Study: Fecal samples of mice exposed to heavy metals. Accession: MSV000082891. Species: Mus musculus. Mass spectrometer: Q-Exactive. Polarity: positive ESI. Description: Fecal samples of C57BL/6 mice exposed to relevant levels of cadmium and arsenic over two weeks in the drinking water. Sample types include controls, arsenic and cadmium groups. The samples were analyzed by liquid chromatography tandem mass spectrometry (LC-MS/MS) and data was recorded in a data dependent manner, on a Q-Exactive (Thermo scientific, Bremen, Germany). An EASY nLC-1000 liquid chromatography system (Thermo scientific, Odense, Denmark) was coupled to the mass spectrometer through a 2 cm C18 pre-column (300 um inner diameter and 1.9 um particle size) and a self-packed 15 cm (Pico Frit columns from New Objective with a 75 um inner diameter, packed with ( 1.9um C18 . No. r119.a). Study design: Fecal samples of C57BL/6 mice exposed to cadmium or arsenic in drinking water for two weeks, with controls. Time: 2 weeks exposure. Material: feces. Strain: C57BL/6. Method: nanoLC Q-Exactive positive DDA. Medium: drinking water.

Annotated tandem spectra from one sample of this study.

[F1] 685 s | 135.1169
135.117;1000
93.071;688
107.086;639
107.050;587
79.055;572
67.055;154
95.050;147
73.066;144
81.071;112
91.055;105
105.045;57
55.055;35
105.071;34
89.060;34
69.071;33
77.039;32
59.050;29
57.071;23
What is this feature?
Ion formula C10H15+; adduct and structure open.
Annotated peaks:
m/z 135.117 C10H15+ precursor
m/z 107.086 C8H11+ loss of C2H4
m/z 105.071 C8H9+ loss of C2H6
m/z 93.071 C7H9+ loss of C3H6
m/z 91.055 C7H7+ loss of C3H8
m/z 81.071 C6H9+ loss of C4H6
m/z 79.055 C6H7+ loss of C4H8
m/z 77.039 C6H5+ loss of C4H10
m/z 69.071 C5H9+ loss of C5H6
m/z 67.055 C5H7+ loss of C5H8
m/z 55.055 C4H7+ loss of C6H8

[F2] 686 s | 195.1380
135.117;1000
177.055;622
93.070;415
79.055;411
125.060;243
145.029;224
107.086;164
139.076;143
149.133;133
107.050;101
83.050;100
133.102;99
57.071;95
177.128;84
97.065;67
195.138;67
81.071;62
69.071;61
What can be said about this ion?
Ion formula C12H19O2+; adduct and structure open.
Annotated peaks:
m/z 195.138 C12H19O2+ precursor
m/z 177.128 C12H17O+ loss of H2O
m/z 149.133 C11H17+ loss of CH2O2
m/z 139.076 C8H11O2+ loss of C4H8
m/z 135.117 C10H15+ loss of C2H4O2
m/z 133.102 C10H13+ loss of C2H6O2
m/z 125.060 C7H9O2+ loss of C5H10
m/z 107.086 C8H11+ loss of C4H8O2
m/z 107.050 C7H7O+ loss of C5H12O
m/z 97.065 C6H9O+ loss of C6H10O
m/z 93.070 C7H9+
m/z 83.050 C5H7O+
m/z 81.071 C6H9+
m/z 79.055 C6H7+
m/z 69.071 C5H9+
m/z 57.071 C4H9+

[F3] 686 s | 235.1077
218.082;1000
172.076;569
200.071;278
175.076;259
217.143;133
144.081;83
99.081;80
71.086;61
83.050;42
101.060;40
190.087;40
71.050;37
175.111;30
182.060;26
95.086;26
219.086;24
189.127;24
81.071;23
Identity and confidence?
Ion formula C12H15N2O3+; adduct and structure open.
Annotated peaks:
m/z 218.082 C12H12NO3+ loss of NH3
m/z 200.071 C12H10NO2+ loss of H2O + NH3
m/z 175.076 C11H11O2+ loss of CH4N2O
m/z 172.076 C11H10NO+ loss of CH5NO2
m/z 144.081 C10H10N+ loss of C2H5NO3
m/z 101.060 C5H9O2+
m/z 99.081 C6H11O+
m/z 83.050 C5H7O+
m/z 71.086 C5H11+

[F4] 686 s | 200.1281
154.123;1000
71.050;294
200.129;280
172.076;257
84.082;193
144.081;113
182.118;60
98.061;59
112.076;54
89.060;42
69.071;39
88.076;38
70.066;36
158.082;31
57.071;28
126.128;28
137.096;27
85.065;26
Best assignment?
Ion formula C10H18NO3+; adduct and structure open.
Possible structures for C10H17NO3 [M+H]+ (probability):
CC(C)CC1=NC(C)(C(C)O)OC1=O: 0.15
none of these: 0.85
Annotated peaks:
m/z 200.129 C10H18NO3+ precursor
m/z 182.118 C10H16NO2+ loss of H2O
m/z 154.123 C9H16NO+ loss of CH2O2
m/z 112.076 C6H10NO+ loss of C4H8O2
m/z 98.061 C5H8NO+
m/z 89.060 C4H9O2+
m/z 84.082 C5H10N+
m/z 71.050 C4H7O+

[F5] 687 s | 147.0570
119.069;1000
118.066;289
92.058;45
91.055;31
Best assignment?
Unassigned.

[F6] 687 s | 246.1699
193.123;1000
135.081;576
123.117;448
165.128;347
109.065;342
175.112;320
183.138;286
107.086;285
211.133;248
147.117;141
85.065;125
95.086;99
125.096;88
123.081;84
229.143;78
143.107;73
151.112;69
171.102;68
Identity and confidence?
Ion formula C12H24NO4+; adduct and structure open.
Annotated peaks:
m/z 229.143 C12H21O4+ loss of NH3
m/z 211.133 C12H19O3+ loss of H2O + NH3
m/z 193.123 C12H17O2+ loss of 2 H2O + NH3
m/z 183.138 C11H19O2+ loss of CH5NO2
m/z 175.112 C12H15O+ loss of H9NO3
m/z 171.102 C9H15O3+ loss of C3H9NO
m/z 165.128 C11H17O+ loss of CH7NO3
m/z 151.112 C10H15O+ loss of C2H9NO3
m/z 147.117 C11H15+ loss of CH9NO4
m/z 143.107 C8H15O2+
m/z 135.081 C9H11O+
m/z 125.096 C8H13O+
m/z 123.117 C9H15+
m/z 123.081 C8H11O+
m/z 109.065 C7H9O+
m/z 107.086 C8H11+
m/z 95.086 C7H11+
m/z 85.065 C5H9O+

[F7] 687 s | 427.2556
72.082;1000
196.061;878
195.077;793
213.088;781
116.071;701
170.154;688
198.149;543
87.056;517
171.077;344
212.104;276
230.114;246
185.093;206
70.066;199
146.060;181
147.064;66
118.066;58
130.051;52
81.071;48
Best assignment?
Ion C20H35N4O6+, likely [M+H]+ of C20H34N4O6; structure open. Likely class: Carboxylic acids and derivatives.
Annotated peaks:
m/z 230.114 C9H16N3O4+
m/z 213.088 C9H13N2O4+
m/z 212.104 C9H14N3O3+
m/z 198.149 C11H20NO2+
m/z 196.061 C9H10NO4+
m/z 195.077 C9H11N2O3+
m/z 185.093 C8H13N2O3+
m/z 171.077 C7H11N2O3+
m/z 170.154 C10H20NO+
m/z 146.060 C9H8NO+
m/z 130.051 C5H8NO3+
m/z 118.066 C8H8N+
m/z 116.071 C5H10NO2+
m/z 87.056 C3H7N2O+
m/z 81.071 C6H9+
m/z 72.082 C4H10N+
m/z 70.066 C4H8N+

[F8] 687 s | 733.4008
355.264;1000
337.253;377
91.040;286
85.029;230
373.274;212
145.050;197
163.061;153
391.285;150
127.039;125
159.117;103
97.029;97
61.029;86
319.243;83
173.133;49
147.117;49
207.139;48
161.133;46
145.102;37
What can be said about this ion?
Ion C36H61O15+, likely [M+H]+ of C36H60O15; structure open. Likely class: Steroids and steroid derivatives.
Annotated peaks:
m/z 391.285 C24H39O4+
m/z 373.274 C24H37O3+
m/z 355.264 C24H35O2+
m/z 337.253 C24H33O+
m/z 319.243 C24H31+
m/z 207.139 C13H19O2+
m/z 173.133 C13H17+
m/z 163.061 C6H11O5+
m/z 161.133 C12H17+
m/z 159.117 C12H15+
m/z 147.117 C11H15+
m/z 145.050 C6H9O4+
m/z 127.039 C6H7O3+
m/z 97.029 C5H5O2+
m/z 91.040 C3H7O3+
m/z 85.029 C4H5O2+
m/z 61.029 C2H5O2+

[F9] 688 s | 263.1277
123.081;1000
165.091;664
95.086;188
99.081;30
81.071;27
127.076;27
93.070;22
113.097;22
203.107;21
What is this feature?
Ion formula C15H19O4+; adduct and structure open.
Annotated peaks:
m/z 165.091 C10H13O2+ loss of C5H6O2
m/z 123.081 C8H11O+
m/z 95.086 C7H11+

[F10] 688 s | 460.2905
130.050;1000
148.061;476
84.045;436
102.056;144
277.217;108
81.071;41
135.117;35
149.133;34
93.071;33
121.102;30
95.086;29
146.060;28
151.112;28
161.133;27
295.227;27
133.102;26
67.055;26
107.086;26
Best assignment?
Ion C23H42NO8+, likely [M+H]+ of C23H41NO8; structure open. Likely class: Carboxylic acids and derivatives.
Annotated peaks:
m/z 277.217 C18H29O2+
m/z 148.061 C5H10NO4+
m/z 130.050 C5H8NO3+
m/z 102.056 C4H8NO2+
m/z 84.045 C4H6NO+
m/z 81.071 C6H9+

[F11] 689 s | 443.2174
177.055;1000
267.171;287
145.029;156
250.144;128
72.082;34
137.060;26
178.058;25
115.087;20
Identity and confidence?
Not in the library, but it fragments like Diferuloyl putrescine (COc1cc(C=CC(=O)NCCCCNC(=O)C=Cc2ccc(O)c(OC)c2)ccc1O) offset by +2.0157 = +H2. Likely C24H30N2O6, observed as [M+H]+. Reads as two more hydrogens (a reduced form). The formula is firmer than the structure.
Annotated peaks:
m/z 267.171 C14H23N2O3+
m/z 250.144 C14H20NO3+
m/z 177.055 C10H9O3+
m/z 145.029 C9H5O2+
m/z 115.087 C5H11N2O+

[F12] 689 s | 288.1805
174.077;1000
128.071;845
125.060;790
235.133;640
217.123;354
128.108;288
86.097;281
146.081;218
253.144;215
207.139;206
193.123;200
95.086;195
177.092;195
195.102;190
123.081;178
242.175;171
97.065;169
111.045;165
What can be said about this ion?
Ion formula C14H26NO5+; adduct and structure open.
Annotated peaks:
m/z 253.144 C14H21O4+ loss of H2O + NH3
m/z 242.175 C13H24NO3+ loss of CH2O2
m/z 235.133 C14H19O3+ loss of 2 H2O + NH3
m/z 217.123 C14H17O2+ loss of H9NO3
m/z 207.139 C13H19O2+ loss of CH7NO3
m/z 195.102 C11H15O3+ loss of C3H11NO2
m/z 193.123 C12H17O2+ loss of C2H9NO3
m/z 177.092 C11H13O2+
m/z 174.077 C7H12NO4+
m/z 125.060 C7H9O2+
m/z 123.081 C8H11O+
m/z 111.045 C6H7O2+
m/z 97.065 C6H9O+
m/z 95.086 C7H11+

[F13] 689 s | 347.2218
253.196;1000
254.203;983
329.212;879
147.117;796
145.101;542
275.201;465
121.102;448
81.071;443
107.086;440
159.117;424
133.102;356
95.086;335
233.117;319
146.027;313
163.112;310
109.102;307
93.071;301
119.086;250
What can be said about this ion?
Ion formula C21H31O4+; adduct and structure open.
Annotated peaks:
m/z 329.212 C21H29O3+ loss of H2O
m/z 275.201 C18H27O2+ loss of C3H4O2
m/z 254.203 C19H26+•
m/z 253.196 C19H25+ loss of C2H6O4
m/z 233.117 C14H17O3+
m/z 163.112 C11H15O+
m/z 159.117 C12H15+
m/z 147.117 C11H15+
m/z 145.101 C11H13+
m/z 133.102 C10H13+
m/z 121.102 C9H13+
m/z 119.086 C9H11+
m/z 109.102 C8H13+
m/z 107.086 C8H11+
m/z 95.086 C7H11+
m/z 93.071 C7H9+
m/z 81.071 C6H9+

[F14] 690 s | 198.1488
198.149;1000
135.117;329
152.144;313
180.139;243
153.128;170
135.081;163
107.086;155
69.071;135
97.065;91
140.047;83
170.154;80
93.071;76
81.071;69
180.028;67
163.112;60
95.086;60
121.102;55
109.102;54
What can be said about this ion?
Ion formula C11H20NO2+; adduct and structure open.
Annotated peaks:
m/z 198.149 C11H20NO2+ precursor
m/z 180.139 C11H18NO+ loss of H2O
m/z 170.154 C10H20NO+ loss of CO
m/z 163.112 C11H15O+ loss of H2O + NH3
m/z 153.128 C10H17O+ loss of CH3NO
m/z 152.144 C10H18N+ loss of CH2O2
m/z 135.117 C10H15+ loss of CH5NO2
m/z 135.081 C9H11O+ loss of C2H9NO
m/z 121.102 C9H13+ loss of C2H7NO2
m/z 109.102 C8H13+ loss of C3H7NO2
m/z 107.086 C8H11+ loss of C3H9NO2
m/z 97.065 C6H9O+
m/z 95.086 C7H11+
m/z 93.071 C7H9+
m/z 81.071 C6H9+
m/z 69.071 C5H9+

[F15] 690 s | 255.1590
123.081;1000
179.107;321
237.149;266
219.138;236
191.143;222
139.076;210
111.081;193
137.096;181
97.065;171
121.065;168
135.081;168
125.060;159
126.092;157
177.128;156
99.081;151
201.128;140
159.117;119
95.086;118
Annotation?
Ion C14H23O4+, likely [M+H]+ of C14H22O4; structure open.
Annotated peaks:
m/z 237.149 C14H21O3+ loss of H2O
m/z 219.138 C14H19O2+ loss of 2 H2O
m/z 201.128 C14H17O+ loss of 3 H2O
m/z 191.143 C13H19O+ loss of CH2O2 + H2O
m/z 179.107 C11H15O2+ loss of C3H8O2
m/z 177.128 C12H17O+ loss of C2H6O3
m/z 159.117 C12H15+ loss of C2H8O4
m/z 139.076 C8H11O2+
m/z 137.096 C9H13O+
m/z 135.081 C9H11O+
m/z 125.060 C7H9O2+
m/z 123.081 C8H11O+
m/z 121.065 C8H9O+
m/z 111.081 C7H11O+
m/z 99.081 C6H11O+
m/z 97.065 C6H9O+
m/z 95.086 C7H11+

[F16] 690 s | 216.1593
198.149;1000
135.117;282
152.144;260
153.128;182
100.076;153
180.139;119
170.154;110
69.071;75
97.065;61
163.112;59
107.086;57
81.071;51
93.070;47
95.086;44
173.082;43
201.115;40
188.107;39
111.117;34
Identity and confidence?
Ion C11H22NO3+, likely [M+H]+ of C11H21NO3; structure open.
Possible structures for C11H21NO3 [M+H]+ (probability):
11-amino-11-oxoundecanoic acid, NC(=O)CCCCCCCCCC(=O)O (in silico): 0.19
11-amino-2-oxoundecanoic acid, NCCCCCCCCCC(=O)C(=O)O: 0.03
none of these: 0.78
Annotated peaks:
m/z 198.149 C11H20NO2+ loss of H2O
m/z 180.139 C11H18NO+ loss of 2 H2O
m/z 170.154 C10H20NO+ loss of CH2O2
m/z 163.112 C11H15O+ loss of 2 H2O + NH3
m/z 153.128 C10H17O+ loss of CH5NO2
m/z 152.144 C10H18N+ loss of CH2O2 + H2O
m/z 135.117 C10H15+ loss of CH7NO3
m/z 107.086 C8H11+
m/z 100.076 C5H10NO+
m/z 97.065 C6H9O+
m/z 95.086 C7H11+
m/z 93.070 C7H9+
m/z 81.071 C6H9+
m/z 69.071 C5H9+

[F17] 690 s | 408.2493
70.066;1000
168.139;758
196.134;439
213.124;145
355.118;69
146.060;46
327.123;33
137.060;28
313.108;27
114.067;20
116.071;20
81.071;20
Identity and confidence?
Ion C21H34N3O5+, likely [M+H]+ of C21H33N3O5; structure open.
Possible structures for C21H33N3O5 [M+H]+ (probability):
CC(C)CCC(=O)N1CCCC1C(=O)N1CCCC1C(=O)N1CCCC1C(=O)O (in silico): 0.20
none of these: 0.80
Annotated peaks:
m/z 213.124 C10H17N2O3+
m/z 196.134 C11H18NO2+
m/z 168.139 C10H18NO+
m/z 146.060 C9H8NO+
m/z 70.066 C4H8N+

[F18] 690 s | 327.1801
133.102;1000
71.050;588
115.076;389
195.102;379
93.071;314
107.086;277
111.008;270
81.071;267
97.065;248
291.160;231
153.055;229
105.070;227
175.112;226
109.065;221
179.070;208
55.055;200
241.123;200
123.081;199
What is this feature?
Best ion formula, uncertain: C17H27O6+.
Annotated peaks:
m/z 291.160 C17H23O4+ loss of 2 H2O
m/z 241.123 C16H17O2+ loss of CH10O4
m/z 195.102 C11H15O3+
m/z 179.070 C10H11O3+
m/z 175.112 C12H15O+
m/z 153.055 C8H9O3+
m/z 133.102 C10H13+
m/z 123.081 C8H11O+
m/z 115.076 C6H11O2+
m/z 111.008 C5H3O3+
m/z 109.065 C7H9O+
m/z 107.086 C8H11+
m/z 105.070 C8H9+
m/z 97.065 C6H9O+
m/z 93.071 C7H9+
m/z 81.071 C6H9+
m/z 71.050 C4H7O+
m/z 55.055 C4H7+

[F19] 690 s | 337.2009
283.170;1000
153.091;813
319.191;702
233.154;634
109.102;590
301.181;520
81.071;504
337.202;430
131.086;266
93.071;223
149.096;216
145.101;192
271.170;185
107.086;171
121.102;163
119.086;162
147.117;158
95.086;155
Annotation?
Ion formula C19H29O5+; adduct and structure open.
Annotated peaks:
m/z 337.202 C19H29O5+ precursor
m/z 319.191 C19H27O4+ loss of H2O
m/z 301.181 C19H25O3+ loss of 2 H2O
m/z 283.170 C19H23O2+ loss of 3 H2O
m/z 271.170 C18H23O2+ loss of CH6O3
m/z 233.154 C15H21O2+
m/z 153.091 C9H13O2+
m/z 149.096 C10H13O+
m/z 147.117 C11H15+
m/z 145.101 C11H13+
m/z 131.086 C10H11+
m/z 121.102 C9H13+
m/z 119.086 C9H11+
m/z 109.102 C8H13+
m/z 107.086 C8H11+
m/z 95.086 C7H11+
m/z 93.071 C7H9+
m/z 81.071 C6H9+

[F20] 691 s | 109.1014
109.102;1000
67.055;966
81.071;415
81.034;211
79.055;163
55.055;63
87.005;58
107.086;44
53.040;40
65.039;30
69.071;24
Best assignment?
Ion formula C8H13+; adduct and structure open.
Annotated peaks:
m/z 109.102 C8H13+ precursor
m/z 81.071 C6H9+ loss of C2H4
m/z 79.055 C6H7+ loss of C2H6
m/z 67.055 C5H7+ loss of C3H6
m/z 55.055 C4H7+ loss of C4H6
m/z 53.040 C4H5+ loss of C4H8

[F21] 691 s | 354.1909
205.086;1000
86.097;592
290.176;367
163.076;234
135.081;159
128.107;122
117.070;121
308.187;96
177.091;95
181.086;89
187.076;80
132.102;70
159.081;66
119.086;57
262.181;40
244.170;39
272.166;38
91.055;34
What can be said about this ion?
Ion C18H28NO6+, likely [M+H]+ of C18H27NO6; structure open. Likely class: Carboxylic acids and derivatives.
Possible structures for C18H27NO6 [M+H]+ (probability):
CCC(C)C(NC(=O)CC1CCC(=O)C1CC=CCC(=O)O)C(=O)O: 0.47
none of these: 0.53
Annotated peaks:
m/z 308.187 C17H26NO4+ loss of CH2O2
m/z 290.176 C17H24NO3+ loss of CH2O2 + H2O
m/z 262.181 C16H24NO2+ loss of C2H4O4
m/z 205.086 C12H13O3+
m/z 187.076 C12H11O2+
m/z 181.086 C10H13O3+
m/z 177.091 C11H13O2+
m/z 163.076 C10H11O2+
m/z 159.081 C11H11O+
m/z 135.081 C9H11O+
m/z 132.102 C6H14NO2+
m/z 128.107 C7H14NO+
m/z 119.086 C9H11+
m/z 117.070 C9H9+
m/z 86.097 C5H12N+

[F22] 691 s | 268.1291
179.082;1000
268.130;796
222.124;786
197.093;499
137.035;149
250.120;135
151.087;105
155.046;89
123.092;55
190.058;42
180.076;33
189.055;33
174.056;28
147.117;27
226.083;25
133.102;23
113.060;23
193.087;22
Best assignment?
Ion C12H18N3O4+, likely [M+H]+ of C12H17N3O4; structure open.
Annotated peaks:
m/z 268.130 C12H18N3O4+ precursor
m/z 250.120 C12H16N3O3+ loss of H2O
m/z 222.124 C11H16N3O2+ loss of CH2O2
m/z 197.093 C9H13N2O3+ loss of C3H5NO
m/z 179.082 C9H11N2O2+ loss of C3H7NO2
m/z 155.046 C6H7N2O3+
m/z 151.087 C8H11N2O+
m/z 137.035 C6H5N2O2+
m/z 123.092 C7H11N2+

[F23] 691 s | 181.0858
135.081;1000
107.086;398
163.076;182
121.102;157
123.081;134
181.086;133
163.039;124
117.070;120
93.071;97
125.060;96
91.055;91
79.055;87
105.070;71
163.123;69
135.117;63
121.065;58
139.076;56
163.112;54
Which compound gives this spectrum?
Ion formula C10H13O3+; adduct and structure open.
Annotated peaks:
m/z 181.086 C10H13O3+ precursor
m/z 163.076 C10H11O2+ loss of H2O
m/z 139.076 C8H11O2+ loss of C2H2O
m/z 135.081 C9H11O+ loss of CH2O2
m/z 125.060 C7H9O2+ loss of C3H4O
m/z 123.081 C8H11O+ loss of C2H2O2
m/z 121.065 C8H9O+ loss of C2H4O2
m/z 117.070 C9H9+ loss of CH2O2 + H2O
m/z 107.086 C8H11+ loss of C2H2O3
m/z 105.070 C8H9+ loss of C2H4O3
m/z 93.071 C7H9+ loss of C3H4O3
m/z 91.055 C7H7+ loss of C3H6O3
m/z 79.055 C6H7+

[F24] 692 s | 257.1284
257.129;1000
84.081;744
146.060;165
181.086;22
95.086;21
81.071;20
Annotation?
Ion formula C15H17N2O2+; adduct and structure open.
Annotated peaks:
m/z 257.129 C15H17N2O2+ precursor
m/z 146.060 C9H8NO+
m/z 84.081 C5H10N+

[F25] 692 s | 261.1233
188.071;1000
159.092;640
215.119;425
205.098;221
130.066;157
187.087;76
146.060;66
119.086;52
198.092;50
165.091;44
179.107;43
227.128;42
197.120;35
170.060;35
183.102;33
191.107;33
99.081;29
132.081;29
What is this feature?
Ion C14H17N2O3+, likely [M+H]+ of C14H16N2O3; structure open. Likely class: Carboxylic acids and derivatives.
Annotated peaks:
m/z 215.119 C13H15N2O+ loss of CH2O2
m/z 205.098 C11H13N2O2+ loss of C3H4O
m/z 198.092 C13H12NO+ loss of CH5NO2
m/z 188.071 C11H10NO2+ loss of C3H7NO
m/z 187.087 C11H11N2O+ loss of C3H6O2
m/z 179.107 C11H15O2+ loss of C3H2N2O
m/z 165.091 C10H13O2+ loss of C4H4N2O
m/z 159.092 C10H11N2+
m/z 146.060 C9H8NO+
m/z 130.066 C9H8N+
m/z 119.086 C9H11+

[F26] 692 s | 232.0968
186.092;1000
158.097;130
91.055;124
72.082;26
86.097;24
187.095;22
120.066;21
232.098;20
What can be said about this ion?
Ion formula C13H14NO3+; adduct and structure open.
Annotated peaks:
m/z 232.098 C13H14NO3+ precursor
m/z 186.092 C12H12NO+ loss of CH2O2
m/z 158.097 C11H12N+ loss of C2H2O3
m/z 91.055 C7H7+

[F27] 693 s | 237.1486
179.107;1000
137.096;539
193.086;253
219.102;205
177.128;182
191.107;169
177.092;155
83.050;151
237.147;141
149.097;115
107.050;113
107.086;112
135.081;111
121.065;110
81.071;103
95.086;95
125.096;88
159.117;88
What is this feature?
Ion formula C14H21O3+; adduct and structure open.
Annotated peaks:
m/z 237.147 C14H21O3+ precursor
m/z 193.086 C11H13O3+ loss of C3H8
m/z 191.107 C12H15O2+ loss of C2H6O
m/z 179.107 C11H15O2+ loss of C3H6O
m/z 177.128 C12H17O+ loss of C2H4O2
m/z 177.092 C11H13O2+ loss of C3H8O
m/z 159.117 C12H15+ loss of C2H6O3
m/z 149.097 C10H13O+ loss of C4H8O2
m/z 137.096 C9H13O+
m/z 135.081 C9H11O+
m/z 125.096 C8H13O+
m/z 121.065 C8H9O+
m/z 107.086 C8H11+
m/z 107.050 C7H7O+
m/z 95.086 C7H11+
m/z 83.050 C5H7O+
m/z 81.071 C6H9+

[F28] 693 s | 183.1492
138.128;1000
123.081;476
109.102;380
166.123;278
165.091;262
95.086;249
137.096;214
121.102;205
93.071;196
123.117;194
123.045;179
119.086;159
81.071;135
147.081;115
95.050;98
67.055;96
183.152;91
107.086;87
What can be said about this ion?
Ion formula C10H19N2O+; adduct and structure open.
Annotated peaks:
m/z 183.152 C10H19N2O+ precursor
m/z 166.123 C10H16NO+ loss of NH3
m/z 138.128 C9H16N+ loss of CH3NO
m/z 137.096 C9H13O+ loss of CH6N2
m/z 123.117 C9H15+ loss of CH4N2O
m/z 123.081 C8H11O+ loss of C2H8N2
m/z 121.102 C9H13+ loss of CH6N2O
m/z 119.086 C9H11+ loss of CH8N2O
m/z 109.102 C8H13+ loss of C2H6N2O
m/z 107.086 C8H11+ loss of C2H8N2O
m/z 95.086 C7H11+ loss of C3H8N2O
m/z 95.050 C6H7O+ loss of C4H12N2
m/z 93.071 C7H9+ loss of C3H10N2O
m/z 81.071 C6H9+
m/z 67.055 C5H7+

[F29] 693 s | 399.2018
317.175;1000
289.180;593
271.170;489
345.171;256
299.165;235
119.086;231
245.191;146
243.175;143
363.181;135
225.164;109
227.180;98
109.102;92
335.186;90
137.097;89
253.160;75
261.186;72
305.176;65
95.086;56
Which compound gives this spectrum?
Ion C20H31O8+, likely [M+H]+ of C20H30O8; structure open.
Annotated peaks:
m/z 363.181 C20H27O6+ loss of 2 H2O
m/z 345.171 C20H25O5+ loss of 3 H2O
m/z 335.186 C19H27O5+ loss of CH2O2 + H2O
m/z 317.175 C19H25O4+ loss of CH6O4
m/z 305.176 C18H25O4+ loss of C2H6O4
m/z 299.165 C19H23O3+
m/z 289.180 C18H25O3+
m/z 271.170 C18H23O2+
m/z 261.186 C17H25O2+
m/z 253.160 C18H21O+
m/z 245.191 C17H25O+
m/z 243.175 C17H23O+
m/z 227.180 C17H23+
m/z 225.164 C17H21+
m/z 137.097 C9H13O+
m/z 119.086 C9H11+
m/z 109.102 C8H13+
m/z 95.086 C7H11+
